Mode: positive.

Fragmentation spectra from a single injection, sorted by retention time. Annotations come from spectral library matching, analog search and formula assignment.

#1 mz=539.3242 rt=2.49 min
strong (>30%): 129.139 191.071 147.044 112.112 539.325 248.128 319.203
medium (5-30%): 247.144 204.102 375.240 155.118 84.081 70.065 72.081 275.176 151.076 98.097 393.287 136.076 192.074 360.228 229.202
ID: Likely formula C30H42N4O5 ([M+H]+, ion C30H43N4O5+). Estimated probability 0.96.
Assigned peaks: 70.065 = C4H8N+; 72.081 = C4H10N+; 84.081 = C5H10N+; 98.097 = C6H12N+; 112.112 = C7H14N+; 129.139 = C7H17N2+; 136.076 = C8H10NO+; 147.044 = C9H7O2+; 151.076 = C9H11O2+; 155.118 = C8H15N2O+; 191.071 = C11H11O3+; 204.102 = C12H14NO2+; 229.202 = C11H25N4O+; 247.144 = C14H19N2O2+; 248.128 = C14H18NO3+; 275.176 = C16H23N2O2+; 319.203 = C18H27N2O3+; 360.228 = C20H30N3O3+; 375.240 = C20H31N4O3+; 393.287 = C21H37N4O3+; 539.325 = C30H43N4O5+ precursor
Chance of each structure for C30H42N4O5 [M+H]+: COc1ccc(C=CC(=O)N2CCCCNCCCNC(c3ccc(O)cc3)CC(=O)NCCC2)cc1OC (in silico) 13%; something else 87%

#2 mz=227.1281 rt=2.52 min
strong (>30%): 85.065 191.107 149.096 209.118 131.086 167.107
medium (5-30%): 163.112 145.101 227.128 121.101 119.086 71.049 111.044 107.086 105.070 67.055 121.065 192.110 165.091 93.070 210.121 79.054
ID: Tentative: 12-hydroxyjasmonic acid (C12H18O4, [M+H]+), C(O)CC=CCC1C(=O)CCC1CC(=O)O, or a close isomer.
Assigned peaks: 67.055 = C5H7+; 71.049 = C4H7O+; 79.054 = C6H7+; 85.065 = C5H9O+; 93.070 = C7H9+; 105.070 = C8H9+; 111.044 = C6H7O2+; 119.086 = C9H11+; 131.086 = C10H11+ (loss of C2H8O4); 145.101 = C11H13+ (loss of CH6O4); 149.096 = C10H13O+ (loss of C2H6O3); 163.112 = C11H15O+ (loss of CH2O2 + H2O); 165.091 = C10H13O2+ (loss of C2H6O2); 167.107 = C10H15O2+ (loss of C2H4O2); 191.107 = C12H15O2+ (loss of 2 H2O); 209.118 = C12H17O3+ (loss of H2O); 227.128 = C12H19O4+ precursor

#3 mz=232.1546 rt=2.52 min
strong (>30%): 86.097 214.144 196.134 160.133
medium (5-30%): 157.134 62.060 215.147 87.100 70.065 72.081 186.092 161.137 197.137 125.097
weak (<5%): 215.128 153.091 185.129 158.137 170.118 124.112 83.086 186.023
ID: Composition C11H22NO4+; not identified further. Estimated probability 1.00.
Assigned peaks: 62.060 = C2H8NO+; 70.065 = C4H8N+; 72.081 = C4H10N+; 86.097 = C5H12N+; 125.097 = C8H13O+; 153.091 = C9H13O2+ (loss of C2H9NO2); 160.133 = C8H18NO2+ (loss of C3H4O2); 170.118 = C9H16NO2+ (loss of C2H6O2); 196.134 = C11H18NO2+ (loss of 2 H2O); 214.144 = C11H20NO3+ (loss of H2O); 215.128 = C11H19O4+ (loss of NH3)

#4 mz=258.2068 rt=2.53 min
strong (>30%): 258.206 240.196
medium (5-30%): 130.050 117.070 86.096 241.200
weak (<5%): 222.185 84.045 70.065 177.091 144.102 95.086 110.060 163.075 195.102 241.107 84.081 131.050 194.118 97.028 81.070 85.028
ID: Likely formula C14H27NO3 ([M+H]+, ion C14H28NO3+). Estimated probability 0.82.
Assigned peaks: 70.065 = C4H8N+; 81.070 = C6H9+; 84.045 = C4H6NO+; 84.081 = C5H10N+; 85.028 = C4H5O2+; 86.096 = C5H12N+; 95.086 = C7H11+; 97.028 = C5H5O2+; 110.060 = C6H8NO+; 117.070 = C9H9+; 130.050 = C5H8NO3+; 144.102 = C7H14NO2+; 222.185 = C14H24NO+ (loss of 2 H2O); 240.196 = C14H26NO2+ (loss of H2O); 258.206 = C14H28NO3+ precursor
Chance of each structure for C14H27NO3 [M+H]+: CC1NC(CCCCCCCC(=O)O)CCC1O 15%; something else 85%

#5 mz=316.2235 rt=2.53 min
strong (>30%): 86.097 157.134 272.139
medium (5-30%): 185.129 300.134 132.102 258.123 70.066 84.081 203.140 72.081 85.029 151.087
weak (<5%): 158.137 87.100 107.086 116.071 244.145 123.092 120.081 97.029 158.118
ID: Likely formula C15H29N3O4 ([M+H]+, ion C15H30N3O4+). Estimated probability 0.94.
Assigned peaks: 70.066 = C4H8N+; 72.081 = C4H10N+; 84.081 = C5H10N+; 85.029 = C4H5O2+; 86.097 = C5H12N+; 107.086 = C8H11+; 116.071 = C5H10NO2+; 132.102 = C6H14NO2+; 151.087 = C8H11N2O+; 157.134 = C8H17N2O+; 185.129 = C9H17N2O2+; 203.140 = C9H19N2O3+
Chance of each structure for C15H29N3O4 [M+H]+: Ala-Ile-Ile, CCC(C)C(NC(=O)C(NC(=O)C(C)N)C(C)CC)C(=O)O 8%; Ala-Ile-Leu, CCC(C)C(NC(=O)C(C)N)C(=O)NC(CC(C)C)C(=O)O 6%; Ala-Leu-Ile, CCC(C)C(NC(=O)C(CC(C)C)NC(=O)C(C)N)C(=O)O 5%; Ala-Leu-Leu, CC(C)CC(NC(=O)C(CC(C)C)NC(=O)C(C)N)C(=O)O 3%; something else 78%

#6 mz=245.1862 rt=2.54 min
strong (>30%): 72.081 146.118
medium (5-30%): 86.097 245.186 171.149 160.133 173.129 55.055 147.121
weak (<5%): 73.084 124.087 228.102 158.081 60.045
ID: Likely formula C12H24N2O3 ([M+H]+, ion C12H25N2O3+). Class: Carboxylic acids and derivatives. Estimated probability 0.97.
Assigned peaks: 55.055 = C4H7+; 72.081 = C4H10N+; 86.097 = C5H12N+; 146.118 = C7H16NO2+ (loss of C5H9NO); 160.133 = C8H18NO2+ (loss of C4H7NO); 171.149 = C9H19N2O+ (loss of C3H6O2); 173.129 = C8H17N2O2+ (loss of C4H8O); 245.186 = C12H25N2O3+ precursor
Chance of each structure for C12H24N2O3 [M+H]+: COC(=O)C(CC(C)C)NC(=O)C(N)C(C)C 17%; something else 83%

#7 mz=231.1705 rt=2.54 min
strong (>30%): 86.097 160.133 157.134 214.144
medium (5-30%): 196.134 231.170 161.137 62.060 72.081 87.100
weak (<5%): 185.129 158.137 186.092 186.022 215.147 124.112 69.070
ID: Likely formula C11H22N2O3 ([M+H]+, ion C11H23N2O3+). Class: Carboxylic acids and derivatives. Estimated probability 0.99.
Assigned peaks: 62.060 = C2H8NO+; 72.081 = C4H10N+; 86.097 = C5H12N+; 157.134 = C8H17N2O+ (loss of C3H6O2); 160.133 = C8H18NO2+ (loss of C3H5NO); 185.129 = C9H17N2O2+ (loss of C2H6O); 196.134 = C11H18NO2+ (loss of H2O + NH3); 214.144 = C11H20NO3+ (loss of NH3); 231.170 = C11H23N2O3+ precursor

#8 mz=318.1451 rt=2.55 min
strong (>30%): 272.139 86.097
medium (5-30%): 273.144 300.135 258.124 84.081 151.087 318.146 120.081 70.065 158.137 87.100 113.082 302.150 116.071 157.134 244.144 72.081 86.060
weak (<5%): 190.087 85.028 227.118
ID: Likely formula C16H19N3O4 ([M+H]+, ion C16H20N3O4+). Estimated probability 0.75.
Assigned peaks: 70.065 = C4H8N+; 72.081 = C4H10N+; 84.081 = C5H10N+; 85.028 = C4H5O2+; 86.060 = C4H8NO+; 86.097 = C5H12N+; 116.071 = C5H10NO2+; 120.081 = C8H10N+; 151.087 = C8H11N2O+; 190.087 = C11H12NO2+; 227.118 = C14H15N2O+ (loss of C2H5NO3); 244.144 = C14H18N3O+ (loss of C2H2O3); 258.124 = C14H16N3O2+ (loss of C2H4O2); 272.139 = C15H18N3O2+ (loss of CH2O2); 300.135 = C16H18N3O3+ (loss of H2O); 318.146 = C16H20N3O4+ precursor

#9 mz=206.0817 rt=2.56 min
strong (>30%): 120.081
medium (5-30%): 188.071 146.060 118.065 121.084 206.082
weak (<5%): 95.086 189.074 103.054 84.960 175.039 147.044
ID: Composition C11H12NO3+; not identified further. Possibly formed in the source. Estimated probability 1.00.
Assigned peaks: 118.065 = C8H8N+ (loss of C3H4O3); 120.081 = C8H10N+ (loss of C3H2O3); 146.060 = C9H8NO+ (loss of C2H4O2); 188.071 = C11H10NO2+ (loss of H2O); 206.082 = C11H12NO3+ precursor

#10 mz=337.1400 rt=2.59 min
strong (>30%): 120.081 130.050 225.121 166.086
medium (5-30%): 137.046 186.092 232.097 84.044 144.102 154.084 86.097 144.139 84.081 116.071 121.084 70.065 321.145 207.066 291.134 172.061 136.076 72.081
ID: Likely formula C16H20N2O6 ([M+H]+, ion C16H21N2O6+). Class: Carboxylic acids and derivatives. Estimated probability 0.78.
Assigned peaks: 70.065 = C4H8N+; 72.081 = C4H10N+; 84.044 = C4H6NO+; 84.081 = C5H10N+; 86.097 = C5H12N+; 116.071 = C5H10NO2+; 120.081 = C8H10N+; 130.050 = C5H8NO3+; 136.076 = C8H10NO+; 144.102 = C7H14NO2+; 166.086 = C9H12NO2+; 172.061 = C7H10NO4+; 186.092 = C12H12NO+; 207.066 = C11H11O4+; 232.097 = C13H14NO3+; 291.134 = C15H19N2O4+ (loss of CH2O2)
Chance of each structure for C16H20N2O6 [M+H]+: CC(=O)NC(Cc1ccccc1)C(=O)NC(CCC(=O)O)C(=O)O 19%; CC(=O)NC(CCC(=O)NC(Cc1ccccc1)C(=O)O)C(=O)O (in silico) 12%; something else 69%

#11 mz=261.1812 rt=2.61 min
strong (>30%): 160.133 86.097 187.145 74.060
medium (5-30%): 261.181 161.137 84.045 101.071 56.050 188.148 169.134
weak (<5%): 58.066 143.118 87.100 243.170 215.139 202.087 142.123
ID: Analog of Thr-Ile (CCC(C)C(NC(=O)C(N)C(C)O)C(=O)O); mass difference +28.0313, +C2H4. So [M+H]+ of C12H24N2O4. The link is tentative.
Assigned peaks: 56.050 = C3H6N+; 58.066 = C3H8N+; 74.060 = C3H8NO+; 84.045 = C4H6NO+; 86.097 = C5H12N+; 101.071 = C4H9N2O+; 142.123 = C8H16NO+; 143.118 = C7H15N2O+; 160.133 = C8H18NO2+; 169.134 = C9H17N2O+ (loss of C3H8O3); 187.145 = C9H19N2O2+ (loss of C3H6O2); 215.139 = C10H19N2O3+ (loss of C2H6O); 243.170 = C12H23N2O3+ (loss of H2O); 261.181 = C12H25N2O4+ precursor

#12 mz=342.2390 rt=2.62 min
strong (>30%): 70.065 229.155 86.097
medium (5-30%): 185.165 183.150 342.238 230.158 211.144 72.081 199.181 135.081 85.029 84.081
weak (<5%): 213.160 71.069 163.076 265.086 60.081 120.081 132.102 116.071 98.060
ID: Tentative: diprotin A (C17H31N3O4, [M+H]+), CCC(C)C(N)C(=O)N1CCCC1C(=O)NC(C(=O)O)C(C)CC, or a close isomer.
Assigned peaks: 70.065 = C4H8N+; 72.081 = C4H10N+; 84.081 = C5H10N+; 86.097 = C5H12N+; 98.060 = C5H8NO+; 116.071 = C5H10NO2+; 132.102 = C6H14NO2+; 163.076 = C10H11O2+; 183.150 = C10H19N2O+; 211.144 = C11H19N2O2+; 229.155 = C11H21N2O3+; 342.238 = C17H32N3O4+ precursor
